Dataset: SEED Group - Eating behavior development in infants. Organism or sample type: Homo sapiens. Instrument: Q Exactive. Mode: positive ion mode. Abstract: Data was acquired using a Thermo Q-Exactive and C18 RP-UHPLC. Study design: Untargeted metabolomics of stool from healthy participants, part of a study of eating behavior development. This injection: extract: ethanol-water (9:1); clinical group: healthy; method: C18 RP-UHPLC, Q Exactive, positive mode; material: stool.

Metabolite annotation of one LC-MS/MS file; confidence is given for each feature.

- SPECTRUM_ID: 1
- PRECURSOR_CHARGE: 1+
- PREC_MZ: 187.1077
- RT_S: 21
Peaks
[70.0654:51] <C4H8N+>
[72.0810:19] <C4H10N+>
[82.0652:4]
[84.0808:4] <C5H10N+>
[86.0964:4]
[105.0032:5]
[114.0548:4]
[115.0502:5] <C4H7N2O2+ (C4H8O lost)>
[116.0705:100] <C5H10NO2+ (C3H5NO lost)>
[126.0547:3]
[128.0705:21] <C6H10NO2+ (C2H5NO lost)>
[128.1069:5] <C7H14NO+ (CHNO2 lost)>
[137.0116:9]
[142.0862:7] <C7H12NO2+ (CH3NO lost)>
[142.1226:30]
[155.0222:3]
[165.0065:16]
[187.1073:19] <precursor>
Result: Likely formula C8H14N2O3 ([M+H]+, ion C8H15N2O3+). Likely class: Carboxylic acids and derivatives.
Possible structures for C8H14N2O3 [M+H]+ (probability): 0.47 Alanyl-proline, CC(N)C(=O)N1CCCC1C(=O)O | 0.04 1-[2-(methylamino)acetyl]pyrrolidine-2-carboxylic acid, CNCC(=O)N1CCCC1C(=O)O | 0.49 other

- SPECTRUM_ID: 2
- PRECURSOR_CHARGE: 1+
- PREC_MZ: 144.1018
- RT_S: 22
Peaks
[70.0654:2]
[72.0810:2]
[81.0700:4]
[84.0808:11] <C5H10N+ (C2H4O2 lost)>
[84.9597:5]
[86.0964:6] <C5H12N+ (C2H2O2 lost)>
[97.0760:6]
[98.0964:100] <C6H12N+ (CH2O2 lost)>
[99.0440:3]
[99.0997:3]
[100.0242:2]
[102.0219:3]
[121.0164:4]
[126.0913:2]
[128.1069:3]
[130.0167:3]
[144.1019:43] <precursor>
Result: Composition C7H14NO2+; not identified further.

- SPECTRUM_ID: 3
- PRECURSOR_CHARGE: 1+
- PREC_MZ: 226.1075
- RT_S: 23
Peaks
[55.0547:22] <C4H7+>
[70.0654:16] <C4H8N+>
[83.0492:13] <C5H7O+>
[84.0445:7] <C4H6NO+>
[84.0808:6] <C5H10N+>
[87.0441:6] <C4H7O2+>
[101.0597:48] <C5H9O2+>
[108.0443:40] <C6H6NO+>
[111.0440:12] <C6H7O2+>
[116.0706:12] <C5H10NO2+>
[125.0709:6]
[126.0549:80] <C6H8NO2+>
[163.0971:6]
[208.0965:17] <C11H14NO3+ (H2O lost)>
[209.0900:7]
[209.1284:28]
[220.9814:12]
[226.1071:100] <precursor>
Result: Likely formula C11H15NO4 ([M+H]+, ion C11H16NO4+).

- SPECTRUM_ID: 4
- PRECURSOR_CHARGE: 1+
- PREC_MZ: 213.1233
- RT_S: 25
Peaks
[55.0547:4] <C4H7+>
[70.0654:89] <C4H8N+>
[71.0687:2]
[72.0810:53] <C4H10N+>
[82.0652:2]
[116.0705:100] <C5H10NO2+ (C5H7NO lost)>
[117.0740:3]
[169.1333:2]
Result: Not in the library, but it fragments like Leucylproline (CC(C)CC(N)C(=O)N1CCCC1C(=O)O) offset by -16.0313 = -CH4. Formula C10H16N2O3, [M+H]+. Treat the relationship as a lead only.

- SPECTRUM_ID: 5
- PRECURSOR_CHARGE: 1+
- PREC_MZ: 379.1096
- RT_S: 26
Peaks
[86.0965:10] <C5H12N+>
[103.0240:15]
[116.0707:7] <C5H10NO2+>
[120.0807:9] <C8H10N+>
[121.0346:5]
[132.1018:6]
[147.0502:32]
[165.0610:12] <C4H10FN4S+>
[166.0863:7]
[173.0658:25]
[191.0764:100] <C6H12FN4S+>
[192.0782:12]
[205.0558:6] <C6H10FN4OS+>
[217.0884:7]
[257.0870:12] <C10H14FN4OS+>
[289.1128:21]
[317.1079:8]
[379.1085:6] <precursor>
Result: Formula only (level 4): ion C14H16FN8O2S+; adduct uncertain.

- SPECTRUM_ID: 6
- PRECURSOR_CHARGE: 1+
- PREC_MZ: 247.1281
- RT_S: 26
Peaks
[70.0654:26] <C4H8N+>
[72.0810:100] <C4H10N+>
[84.0445:45] <C4H6NO+>
[84.0808:13] <C5H10N+>
[86.0965:50] <C5H12N+>
[88.0393:12] <C3H6NO2+>
[116.0706:11] <C5H10NO2+>
[118.0862:72] <C5H12NO2+>
[130.0498:16]
[132.1019:18] <C6H14NO2+>
[141.1021:14] <C7H13N2O+>
[166.0862:15] <C9H12NO2+ (CH7NO3 lost)>
[183.1127:22] <C9H15N2O2+ (CH2O2 + H2O lost)>
[184.0967:22] <C9H14NO3+ (CH5NO2 lost)>
[201.1228:19] <C9H17N2O3+ (CH2O2 lost)>
[212.0916:12] <C10H14NO4+ (H2O + NH3 lost)>
[229.1178:13] <C10H17N2O4+ (H2O lost)>
[230.1015:11] <C10H16NO5+ (NH3 lost)>
Result: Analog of Pyroglutamylvaline (CC(C)C(NC(=O)C1CCC(=O)N1)C(=O)O); mass difference +18.0106, +H2O. That gives C10H19N2O5+. The formula is firmer than the structure.

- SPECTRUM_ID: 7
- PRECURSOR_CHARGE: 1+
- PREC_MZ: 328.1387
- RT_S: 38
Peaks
[59.0496:10] <C3H7O+>
[85.0285:19] <C4H5O2+>
[87.0441:15] <C4H7O2+>
[89.0597:36] <C4H9O2+>
[97.0285:10] <C5H5O2+>
[103.0390:100] <C4H7O3+>
[103.0753:18] <C5H11O2+>
[120.0808:100] <C8H10N+>
[132.0808:11] <C9H10N+>
[133.0859:23]
[144.0808:12] <C10H10N+>
[162.0914:53] <C10H12NO+>
[166.0863:87] <C9H12NO2+>
[208.0969:36] <C11H14NO3+>
[264.1227:17] <C14H18NO4+ (CH2O2 + H2O lost)>
[265.1278:18]
[292.1173:23] <C15H18NO5+ (2 H2O lost)>
[310.1275:12] <C15H20NO6+ (H2O lost)>
Result: Likely formula C15H21NO7 ([M+H]+, ion C15H22NO7+).
Possible structures for C15H21NO7 [M+H]+ (probability): 0.13 O=C(O)C(Cc1ccccc1)NC1OC(CO)C(O)C(O)C1O (in silico) | 0.08 O=CC(NC(Cc1ccccc1)C(=O)O)C(O)C(O)C(O)CO | 0.79 other

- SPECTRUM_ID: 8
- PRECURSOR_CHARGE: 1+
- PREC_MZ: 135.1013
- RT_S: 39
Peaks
[55.0547:11] <C4H7+ (C2H8O3 lost)>
[56.9652:17]
[57.0340:9] <C3H5O+ (C3H10O2 lost)>
[59.0496:86] <C3H7O+ (C3H8O2 lost)>
[67.0545:10] <C5H7+ (CH8O3 lost)>
[69.0702:19] <C5H9+ (CH6O3 lost)>
[73.0650:100] <C4H9O+ (C2H6O2 lost)>
[79.0544:11]
[88.0392:10]
[88.0757:11]
[89.0597:18] <C4H9O2+ (C2H6O lost)>
[91.0542:21]
[95.0491:9]
[100.0243:56]
[103.0241:11]
[118.0347:23]
[131.0188:18]
[133.0345:26]
Result: Composition C6H15O3+; not identified further.
Possible structures for C6H14O3 [M+H]+ (probability): 0.25 1,2,6-Hexanetriol, OCCCCC(O)CO | 0.13 2-(2-Ethoxyethoxy)ethanol, CCOCCOCCO | 0.12 Diglyme, COCCOCCOC | 0.50 other

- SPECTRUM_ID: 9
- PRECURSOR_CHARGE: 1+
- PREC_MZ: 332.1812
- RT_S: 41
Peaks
[72.0810:62] <C4H10N+>
[84.0444:14] <C4H6NO+>
[84.0809:17] <C5H10N+>
[86.0965:100] <C5H12N+>
[90.0549:19] <C3H8NO2+>
[102.0549:21] <C4H8NO2+>
[127.0866:14] <C6H11N2O+>
[129.1021:14] <C6H13N2O+>
[132.1019:22] <C6H14NO2+>
[149.0597:15] <C9H9O2+>
[155.0815:16] <C7H11N2O2+>
[173.0920:24] <C7H13N2O3+>
[187.1076:98] <C8H15N2O3+>
[197.1286:23] <C10H17N2O2+>
[201.0868:22] <C8H13N2O4+>
[215.1035:16] <C9H15N2O4+>
[215.1391:19] <C10H19N2O3+>
[275.1107:26] <C10H17N3O6+•>
Result: Likely formula C14H25N3O6 ([M+H]+, ion C14H26N3O6+).

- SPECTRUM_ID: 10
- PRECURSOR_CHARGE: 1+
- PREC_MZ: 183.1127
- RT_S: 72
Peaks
[56.9652:5]
[72.9373:6]
[90.9475:4]
[96.0807:3]
[110.0600:8] <C6H8NO+ (C3H7NO lost)>
[113.9636:52]
[124.0756:100] <C7H10NO+ (C2H5NO lost)>
[125.0790:4]
[131.9742:23]
[136.0756:40] <C8H10NO+ (CH5NO lost)>
[137.0792:7]
[138.0912:11] <C8H12NO+ (CH3NO lost)>
[141.9585:9]
[159.9691:11]
[164.0705:36]
[165.0744:7]
[166.0862:40] <C9H12NO2+ (NH3 lost)>
[183.1128:24] <precursor>
Result: Composition C9H15N2O2+; not identified further. This ion alone may not settle the call.

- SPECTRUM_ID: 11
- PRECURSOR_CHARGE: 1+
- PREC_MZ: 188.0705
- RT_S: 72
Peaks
[56.9652:9]
[84.9598:13]
[86.0965:16]
[100.0756:7]
[101.0597:8]
[118.0651:24] <C8H8N+ (C3H2O2 lost)>
[133.0496:5]
[139.0025:14]
[139.0514:8]
[142.1226:6]
[142.1590:8]
[144.0808:18] <C10H10N+ (CO2 lost)>
[146.0600:100] <C9H8NO+ (C2H2O lost)>
[146.0808:5]
[157.0500:5]
[168.0543:19]
[170.0600:10] <C11H8NO+ (H2O lost)>
[188.0707:28] <precursor>
Result: Composition C11H10NO2+; not identified further.

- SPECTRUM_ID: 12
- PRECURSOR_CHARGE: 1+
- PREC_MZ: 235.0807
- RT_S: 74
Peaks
[84.9597:7]
[101.0233:10] <C4H5O3+>
[105.0182:9] <C3H5O4+>
[111.0075:13] <C5H3O3+>
[119.0339:12] <C4H7O4+>
[129.0181:17] <C5H5O4+>
[133.0495:22] <C5H9O4+>
[139.0025:80]
[143.0339:54] <C6H7O4+ (C3H8O3 lost)>
[157.0132:61] <C6H5O5+ (C3H10O2 lost)>
[157.0495:100] <C7H9O4+ (C2H6O3 lost)>
[171.0287:33] <C7H7O5+ (C2H8O2 lost)>
[185.0444:18] <C8H9O5+ (CH6O2 lost)>
[189.0427:6]
[207.0540:7]
[208.0586:14]
[213.0069:14]
[231.0174:5]
Result: Likely formula C9H14O7 ([M+H]+, ion C9H15O7+). Likely class: Carboxylic acids and derivatives.
Possible structures for C9H14O7 [M+H]+ (probability): 0.08 Trimethyl citrate, COC(=O)CC(O)(CC(=O)OC)C(=O)OC | 0.06 3-ethoxycarbonyl-3-hydroxy-5-methoxy-5-oxopentanoic acid, CCOC(=O)C(O)(CC(=O)O)CC(=O)OC | 0.86 other

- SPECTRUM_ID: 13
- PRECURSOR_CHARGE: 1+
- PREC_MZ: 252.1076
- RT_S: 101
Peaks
[56.9652:7]
[84.9597:9]
[87.0441:16] <C4H7O2+>
[89.0598:15] <C4H9O2+>
[129.0182:11] <C5H5O4+>
[133.0495:7] <C5H9O4+>
[139.0025:36]
[143.0339:53] <C6H7O4+>
[152.0708:7] <C8H10NO2+>
[157.0134:36] <C6H5O5+ (C3H13NO2 lost)>
[157.0496:100] <C7H9O4+ (C2H9NO3 lost)>
[161.0443:7] <C6H9O5+ (C3H9NO2 lost)>
[171.0288:37] <C7H7O5+ (C2H11NO2 lost)>
[185.0446:27] <C8H9O5+ (CH9NO2 lost)>
[189.0397:9] <C7H9O6+ (C2H9NO lost)>
[189.0757:22] <C8H13O5+ (CH5NO2 lost)>
[206.1172:10]
[234.9513:8]
Result: Likely formula C9H14O7 ([M+NH4]+, ion C9H18NO7+).
Possible structures for C9H14O7 [M+NH4]+ (probability): 0.09 CCOC(=O)CC(O)(CC(=O)OC)C(=O)O (in silico) | 0.07 3-ethoxycarbonyl-3-hydroxy-5-methoxy-5-oxopentanoic acid, CCOC(=O)C(O)(CC(=O)O)CC(=O)OC | 0.03 Trimethyl citrate, COC(=O)CC(O)(CC(=O)OC)C(=O)OC | 0.81 other

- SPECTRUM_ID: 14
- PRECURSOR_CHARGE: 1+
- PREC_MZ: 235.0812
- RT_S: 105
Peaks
[56.9652:5]
[68.9973:5] <C3HO2+>
[84.9598:11]
[101.0234:10] <C4H5O3+>
[105.0183:10] <C3H5O4+>
[111.0077:13] <C5H3O3+>
[119.0339:13] <C4H7O4+>
[129.0182:21] <C5H5O4+>
[133.0495:21] <C5H9O4+>
[139.0026:78]
[143.0339:57] <C6H7O4+ (C3H8O3 lost)>
[157.0133:60] <C6H5O5+ (C3H10O2 lost)>
[157.0496:100] <C7H9O4+ (C2H6O3 lost)>
[171.0288:31] <C7H7O5+ (C2H8O2 lost)>
[185.0445:18] <C8H9O5+ (CH6O2 lost)>
[189.0433:8]
[207.0542:8]
[208.0581:13]
Result: Likely formula C9H14O7 ([M+H]+, ion C9H15O7+).
Possible structures for C9H14O7 [M+H]+ (probability): 0.08 Trimethyl citrate, COC(=O)CC(O)(CC(=O)OC)C(=O)OC | 0.06 3-ethoxycarbonyl-3-hydroxy-5-methoxy-5-oxopentanoic acid, CCOC(=O)C(O)(CC(=O)O)CC(=O)OC | 0.86 other

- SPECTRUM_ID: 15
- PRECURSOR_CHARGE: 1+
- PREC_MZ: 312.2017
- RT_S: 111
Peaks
[70.0654:12]
[73.0287:9] <C3H5O2+>
[83.0492:28] <C5H7O+>
[84.0809:9]
[87.0441:40] <C4H7O2+>
[89.0597:25] <C4H9O2+>
[96.0807:7]
[101.0597:100] <C5H9O2+>
[103.0390:7] <C4H7O3+>
[117.0546:17] <C5H9O3+>
[131.0703:7] <C6H11O3+>
[133.0859:15]
[158.1176:11] <C8H16NO2+>
[195.1229:15] <C8H19O5+>
[215.1389:8]
[219.1231:8] <C10H19O5+ (C3H11NO2 lost)>
[267.1425:8] <C11H23O7+ (C2H7N lost)>
[288.9284:7]
Result: Likely formula C13H26O7 ([M+NH4]+, ion C13H30NO7+).
Possible structures for C13H26O7 [M+NH4]+ (probability): 0.22 CC(=O)COCCOCCOCCOCCOCCO | 0.78 other

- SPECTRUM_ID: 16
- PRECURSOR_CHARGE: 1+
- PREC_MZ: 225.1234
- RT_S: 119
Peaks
[56.9653:10]
[69.0702:5] <C5H9+>
[70.0653:6] <C4H8N+>
[84.0808:6] <C5H10N+>
[84.9599:9]
[86.0965:6] <C5H12N+>
[110.0600:7] <C6H8NO+>
[124.0757:6] <C7H10NO+>
[139.0516:10]
[153.1024:9] <C8H13N2O+ (C3H4O2 lost)>
[161.1074:27] <C10H13N2+ (CH2O2 + H2O lost)>
[179.1180:68] <C10H15N2O+ (CH2O2 lost)>
[183.1131:10] <C9H15N2O2+ (C2H2O lost)>
[184.9693:12]
[189.1026:15] <C11H13N2O+ (2 H2O lost)>
[207.1134:45] <C11H15N2O2+ (H2O lost)>
[211.0715:7]
[225.1247:100] <precursor>
Result: Likely formula C11H16N2O3 ([M+H]+, ion C11H17N2O3+).

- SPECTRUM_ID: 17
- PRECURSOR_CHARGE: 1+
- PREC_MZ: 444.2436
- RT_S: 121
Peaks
[70.0654:43]
[72.0811:10]
[73.0288:24] <C3H5O2+>
[86.0965:18]
[87.0442:19] <C4H7O2+>
[89.0597:35] <C4H9O2+>
[103.0390:100] <C4H7O3+>
[103.0755:13] <C5H11O2+>
[104.0707:12]
[110.0711:5]
[133.0858:23]
[147.0655:18] <C6H11O4+>
[190.1082:9] <C8H16NO4+>
[191.0916:11] <C8H15O5+>
[215.1396:14]
[229.1535:21]
[385.1436:10]
[410.2377:9]
Result: Composition C18H38NO11+; not identified further.

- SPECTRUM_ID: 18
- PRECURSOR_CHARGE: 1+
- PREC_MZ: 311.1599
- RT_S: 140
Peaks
[55.0547:4] <C4H7+>
[59.0496:4] <C3H7O+>
[87.0442:13] <C4H7O2+>
[89.0597:7] <C4H9O2+>
[96.0444:5] <C5H6NO+>
[99.0441:8] <C5H7O2+>
[101.0597:5] <C5H9O2+>
[103.0390:5] <C4H7O3+>
[103.0754:4] <C5H11O2+>
[124.0757:4] <C7H10NO+>
[184.0968:7] <C9H14NO3+>
[193.0971:10] <C10H13N2O2+>
[211.1081:8] <C10H15N2O3+>
[211.1440:4] <C11H19N2O2+>
[240.0540:5]
[258.0645:4]
[293.1502:12] <C15H21N2O4+ (H2O lost)>
[311.1589:100] <precursor>
Result: Ion formula probably C15H23N2O5+.

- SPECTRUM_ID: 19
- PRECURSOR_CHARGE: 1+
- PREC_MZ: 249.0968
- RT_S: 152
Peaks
[68.9974:3]
[105.0183:9] <C3H5O4+>
[111.0077:9] <C5H3O3+>
[115.0389:4]
[129.0182:14] <C5H5O4+>
[133.0496:20] <C5H9O4+>
[139.0026:59]
[157.0134:45]
[157.0497:100] <C7H9O4+ (C3H8O3 lost)>
[158.0531:4]
[185.0445:34] <C8H9O5+ (C2H8O2 lost)>
[203.0547:2]
Result: Likely formula C10H16O7 ([M+H]+, ion C10H17O7+).
Possible structures for C10H16O7 [M+H]+ (probability): 0.30 5-ethoxy-3-ethoxycarbonyl-3-hydroxy-5-oxopentanoic acid, CCOC(=O)CC(O)(CC(=O)O)C(=O)OCC | 0.29 CCOC(=O)CC(O)(CC(=O)OCC)C(=O)O | 0.05 2-ethoxy-2-(2-ethoxy-2-oxoethyl)butanedioic acid, CCOC(=O)CC(CC(=O)O)(OCC)C(=O)O | 0.36 other

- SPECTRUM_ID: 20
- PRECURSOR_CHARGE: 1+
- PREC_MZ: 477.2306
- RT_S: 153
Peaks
[70.0654:2] <C4H8N+>
[71.0495:3] <C4H7O+>
[86.0965:1] <C5H12N+>
[87.0442:9] <C4H7O2+>
[89.0598:21] <C4H9O2+>
[90.0631:2]
[103.0391:2] <C4H7O3+>
[110.0711:1]
[115.0753:1] <C6H11O2+>
[124.0871:1]
[131.0704:2] <C6H11O3+>
[133.0860:11]
[134.0893:1]
[175.0965:1] <C8H15O4+>
[177.1121:2] <C8H17O4+>
[178.1153:1]
[215.1400:1]
[477.2309:100] <precursor>
Result: Composition C21H34N4NaO7+; not identified further. This ion alone may not settle the call.

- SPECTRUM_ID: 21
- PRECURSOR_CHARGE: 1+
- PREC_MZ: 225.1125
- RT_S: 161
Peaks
[91.0542:12] <C7H7+>
[105.0699:3]
[107.0856:3]
[117.0699:8] <C9H9+>
[119.0856:100] <C9H11+>
[120.0887:5]
[125.0598:7] <C7H9O2+>
[133.1012:24]
[137.0961:27] <C9H13O+ (C3H4O3 lost)>
[147.0804:8] <C10H11O+ (C2H6O3 lost)>
[161.0962:33] <C11H13O+ (CH2O2 + H2O lost)>
[164.1070:7]
[165.0911:30] <C10H13O2+ (C2H4O2 lost)>
[179.1066:37] <C11H15O2+ (CH2O2 lost)>
[181.1335:5]
[182.1176:4]
[189.0910:7] <C12H13O2+ (2 H2O lost)>
[207.1003:3]
Result: Likely formula C12H16O4 ([M+H]+, ion C12H17O4+).

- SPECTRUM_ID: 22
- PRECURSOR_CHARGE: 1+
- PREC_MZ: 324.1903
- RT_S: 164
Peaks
[83.0857:3]
[97.0647:2]
[113.0596:3]
[122.0601:4] <C7H8NO+>
[124.0757:2]
[126.0915:5] <C7H12NO+>
[138.0914:9] <C8H12NO+>
[140.1067:3]
[150.0551:8] <C8H8NO2+>
[152.0708:9] <C8H10NO2+>
[156.1021:2]
[163.0867:13] <C9H11N2O+>
[164.0708:5] <C9H10NO2+>
[181.0972:100] <C9H13N2O2+>
[182.1004:5]
[289.1544:17] <C16H21N2O3+ (H2O + NH3 lost)>
[307.1638:3]
[324.1925:4] <precursor>
Result: Composition C16H26N3O4+; not identified further.

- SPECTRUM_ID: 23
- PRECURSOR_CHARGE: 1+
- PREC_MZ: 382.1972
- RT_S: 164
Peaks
[70.0655:7] <C4H8N+>
[84.0444:2]
[87.0441:9] <C4H7O2+>
[89.0598:9] <C4H9O2+>
[136.0760:10] <C8H10NO+>
[164.0707:100] <C9H10NO2+>
[165.0743:5]
[182.0812:78] <C9H12NO3+>
[183.0852:3]
[227.1042:5]
[249.1172:19]
Result: Likely formula C18H27N3O6 ([M+H]+, ion C18H28N3O6+).
Possible structures for C18H27N3O6 [M+H]+ (probability): 0.05 Ser-Ile-Tyr, CCC(C)C(NC(=O)C(N)CO)C(=O)NC(Cc1ccc(O)cc1)C(=O)O | 0.04 Leu-Ser-Tyr, CC(C)CC(N)C(=O)NC(CO)C(=O)NC(Cc1ccc(O)cc1)C(=O)O | 0.03 Ser-Leu-Tyr, CC(C)CC(NC(=O)C(N)CO)C(=O)NC(Cc1ccc(O)cc1)C(=O)O | 0.03 Ile-Ser-Tyr, CCC(C)C(N)C(=O)NC(CO)C(=O)NC(Cc1ccc(O)cc1)C(=O)O | 0.85 other

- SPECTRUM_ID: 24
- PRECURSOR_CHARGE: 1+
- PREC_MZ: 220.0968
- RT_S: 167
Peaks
[56.9653:7]
[68.0498:6] <C4H6N+>
[72.0447:4]
[79.0544:5] <C6H7+>
[91.0542:7] <C7H7+>
[103.0543:6] <C8H7+>
[105.0700:38] <C8H9+>
[107.0492:11] <C7H7O+>
[120.0809:12] <C8H10N+>
[129.0699:11] <C10H9+ (C2H5NO3 lost)>
[130.0652:15] <C9H8N+ (C3H6O3 lost)>
[131.0492:8] <C9H7O+ (C3H7NO2 lost)>
[146.0965:18] <C10H12N+ (C2H2O3 lost)>
[156.0810:15] <C11H10N+ (CH2O2 + H2O lost)>
[174.0915:100] <C11H12NO+ (CH2O2 lost)>
[175.0959:5]
[211.0279:4]
[220.0971:64] <precursor>
Result: Composition C12H14NO3+; not identified further.

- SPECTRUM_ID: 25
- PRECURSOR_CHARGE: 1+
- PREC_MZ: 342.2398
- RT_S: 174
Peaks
[59.0496:2]
[70.0655:90] <C4H8N+>
[85.0286:2]
[86.0965:26] <C5H12N+>
[89.0598:2]
[98.0601:3] <C5H8NO+>
[103.0390:2]
[103.0753:2]
[116.0707:4] <C5H10NO2+>
[117.0547:3]
[126.0551:2] <C6H8NO2+>
[131.0704:3]
[132.1019:2] <C6H14NO2+>
[183.1493:22] <C10H19N2O+>
[211.1443:15] <C11H19N2O2+>
[229.1549:100] <C11H21N2O3+>
[230.1582:5]
[342.2384:13] <precursor>
Result: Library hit: diprotin A; C17H31N3O4; [M+H]+; CCC(C)C(N)C(=O)N1CCCC1C(=O)NC(C(=O)O)C(C)CC. Stereochemistry is not determined.

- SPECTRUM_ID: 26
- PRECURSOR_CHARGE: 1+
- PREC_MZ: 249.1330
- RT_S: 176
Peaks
[55.0547:18] <C4H7+>
[73.0651:10] <C4H9O+>
[83.0493:17] <C5H7O+>
[97.0648:13] <C6H9O+>
[101.0598:7] <C5H9O2+>
[111.0442:100] <C6H7O2+>
[115.0755:73] <C6H11O2+>
[129.0547:46] <C6H9O3+>
[143.0704:47] <C7H11O3+>
[150.1279:9]
[155.0704:44] <C8H11O3+ (C3H10O3 lost)>
[161.0810:47] <C7H13O4+ (C4H8O2 lost)>
[173.0811:31] <C8H13O4+ (C3H8O2 lost)>
[187.0968:42] <C9H15O4+ (C2H6O2 lost)>
[203.0583:8]
[205.0912:7]
[217.1074:40] <C10H17O5+ (CH4O lost)>
[227.0592:11]
Result: Likely formula C11H20O6 ([M+H]+, ion C11H21O6+).
Possible structures for C11H20O6 [M+H]+ (probability): 0.13 6-O-[2-(2-hydroxyethoxy)ethyl] 1-O-methyl hexanedioate, COC(=O)CCCCC(=O)OCCOCCO (in silico) | 0.04 O=C(O)CCCCCC(=O)OCCOCCO (in silico) | 0.83 other

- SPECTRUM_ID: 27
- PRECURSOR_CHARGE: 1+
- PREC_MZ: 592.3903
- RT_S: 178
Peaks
[59.0496:6] <C3H7O+>
[73.0650:2]
[87.0441:19] <C4H7O2+>
[89.0598:76] <C4H9O2+>
[103.0390:100] <C4H7O3+>
[103.0753:6] <C5H11O2+>
[131.0703:7] <C6H11O3+>
[133.0860:49]
[147.0652:9] <C6H11O4+>
[147.1016:2]
[163.0966:2]
[175.0966:3]
[177.1122:12] <C8H17O4+>
[191.0914:3]
[207.1229:3]
[235.1179:4]
Result: Likely formula C26H54O13 ([M+NH4]+, ion C26H58NO13+). Likely class: Organooxygen compounds.

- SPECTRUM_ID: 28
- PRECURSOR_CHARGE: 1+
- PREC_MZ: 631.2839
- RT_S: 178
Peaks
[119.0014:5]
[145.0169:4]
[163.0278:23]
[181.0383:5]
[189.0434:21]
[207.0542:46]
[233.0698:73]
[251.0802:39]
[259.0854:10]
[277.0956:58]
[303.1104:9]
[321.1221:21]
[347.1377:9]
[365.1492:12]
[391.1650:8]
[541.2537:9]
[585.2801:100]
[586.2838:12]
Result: Unknown.

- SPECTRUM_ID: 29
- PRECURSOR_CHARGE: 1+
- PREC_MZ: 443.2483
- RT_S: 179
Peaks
[59.0496:28] <C3H7O+>
[70.0654:2]
[73.0287:4]
[81.0337:2]
[86.0965:4]
[87.0442:37] <C4H7O2+>
[89.0598:63] <C4H9O2+>
[99.0441:18] <C5H7O2+>
[103.0390:9] <C4H7O3+>
[103.0754:3]
[117.0547:100] <C5H9O3+>
[118.0580:2]
[125.0596:3]
[131.0704:3]
[133.0860:29]
[161.0810:8] <C7H13O4+>
[177.1124:5] <C8H17O4+>
Result: Likely formula C19H38O11 ([M+H]+, ion C19H39O11+).
Possible structures for C19H38O11 [M+H]+ (probability): 0.43 COC(=O)COCCOCCOCCOCCOCCOCCOCCOCCO | 0.10 O=C(O)CCOCCOCCOCCOCCOCCOCCOCCOCCO | 0.47 other
